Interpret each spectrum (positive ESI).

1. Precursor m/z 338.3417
(69.0693 | 68) = C5H9+,
(83.0851 | 195) = C6H11+,
(95.0857 | 99) = C7H11+,
(97.1010 | 183) = C7H13+,
(114.0919 | 77) = C6H12NO+,
(135.1165 | 78) = C10H15+,
(149.1331 | 46) = C11H17+,
(321.3155 | 182) = C22H41O+ loss of NH3,
(338.3419 | 999) = C22H44NO+ (precursor)
Tentative: FA 22:1 amide (C22H43NO, [M+H]+). Double-bond position and branching are not determined. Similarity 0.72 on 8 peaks. Eluted at 18.0 min.

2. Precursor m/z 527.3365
(69.0690 | 40) = C5H9+,
(83.0851 | 177) = C6H11+,
(97.1008 | 95) = C7H13+,
(167.1430 | 999) = C11H19O+,
(483.3458 | 79) = C31H47O4+ loss of CO2,
(509.3248 | 117) = C32H45O5+ loss of H2O,
(527.3344 | 312) = C32H47O6+ (precursor)
Ion formula C32H47O6+; adduct and structure open. Eluted at 15.8 min.

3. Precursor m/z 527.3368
(83.0853 | 238) = C6H11+,
(97.1011 | 148) = C7H13+,
(167.1429 | 999) = C11H19O+,
(483.3466 | 63) = C31H47O4+ loss of CO2,
(509.3264 | 121) = C32H45O5+ loss of H2O,
(527.3362 | 310) = C32H47O6+ (precursor)
Ion formula C32H47O6+; adduct and structure open. Eluted at 15.9 min.

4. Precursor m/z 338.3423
(69.0694 | 89) = C5H9+,
(83.0851 | 180) = C6H11+,
(95.0854 | 98) = C7H11+,
(97.1007 | 125) = C7H13+,
(109.1016 | 62) = C8H13+,
(111.1167 | 65) = C8H15+,
(135.1172 | 53) = C10H15+,
(321.3152 | 172) = C22H41O+ loss of NH3,
(338.3418 | 999) = C22H44NO+ (precursor)
[M+H]+ of C22H43NO. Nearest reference: FA 22:1 amide; the fit is partial. The chain is known only by its carbons and double bonds. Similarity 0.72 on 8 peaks. Eluted at 17.7 min.

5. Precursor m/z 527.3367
(69.0693 | 46) = C5H9+,
(83.0852 | 237) = C6H11+,
(97.1009 | 153) = C7H13+,
(167.1431 | 999) = C11H19O+,
(483.3463 | 82) = C31H47O4+ loss of CO2,
(509.3246 | 108) = C32H45O5+ loss of H2O,
(527.3361 | 303) = C32H47O6+ (precursor)
Ion formula C32H47O6+; adduct and structure open. Eluted at 15.9 min.

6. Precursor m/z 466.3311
(83.0850 | 194) = C6H11+,
(97.1007 | 135) = C7H13+,
(167.1430 | 289) = C11H19O+,
(173.0839 | 40),
(198.0910 | 69) = C13H12NO+,
(284.2013 | 49) = C19H26NO+,
(300.1957 | 979) = C19H26NO2+,
(466.3305 | 999) = C30H44NO3+ (precursor)
Ion formula probably C30H44NO3+. Eluted at 18.3 min.

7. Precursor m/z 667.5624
(70.0646 | 170) = C4H8N+,
(115.0863 | 999) = C5H11N2O+,
(133.0974 | 68) = C5H13N2O2+,
(352.2859 | 121) = C21H38NO3+,
(667.5591 | 706) = C39H75N2O6+ (precursor)
Ion formula probably C39H75N2O6+. Likely class: Carboxylic acids and derivatives. Eluted at 17.9 min.

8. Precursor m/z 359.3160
(67.0533 | 48) = C5H7+,
(71.0848 | 181) = C5H11+,
(81.0695 | 278) = C6H9+,
(95.0854 | 482) = C7H11+,
(97.1009 | 221) = C7H13+,
(109.1014 | 250) = C8H13+,
(111.1168 | 100) = C8H15+,
(123.1172 | 152) = C9H15+,
(137.1329 | 80) = C10H17+,
(267.2690 | 803) = C18H35O+ loss of C3H8O3,
(341.3054 | 999) = C21H41O3+ loss of H2O
Tentative: MG 18:0 (C21H42O4, [M+H]+). Class: monoacylglycerol. Eluted at 16.2 min.

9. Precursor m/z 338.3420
(69.0695 | 63) = C5H9+,
(81.0701 | 58) = C6H9+,
(83.0853 | 185) = C6H11+,
(95.0855 | 89) = C7H11+,
(97.1012 | 170) = C7H13+,
(111.0808 | 68),
(114.0911 | 60) = C6H12NO+,
(125.0963 | 37),
(135.1177 | 57) = C10H15+,
(149.1327 | 39) = C11H17+,
(170.1547 | 22),
(303.3055 | 77) = C22H39+ loss of H2O + NH3,
(321.3163 | 174) = C22H41O+ loss of NH3,
(338.3420 | 999) = C22H44NO+ (precursor)
C22H43NO, [M+H]+: FA 22:1 amide or an isomer (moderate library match). Double-bond position and branching are not determined. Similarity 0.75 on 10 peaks. Eluted at 17.9 min.

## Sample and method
Sample origin: Burkholderia thailandensis
MS platform: impact II
Preparation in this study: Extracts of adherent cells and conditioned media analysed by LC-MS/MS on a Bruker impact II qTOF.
Sample metadata: material: bacterial culture extract; strain: E264
Study: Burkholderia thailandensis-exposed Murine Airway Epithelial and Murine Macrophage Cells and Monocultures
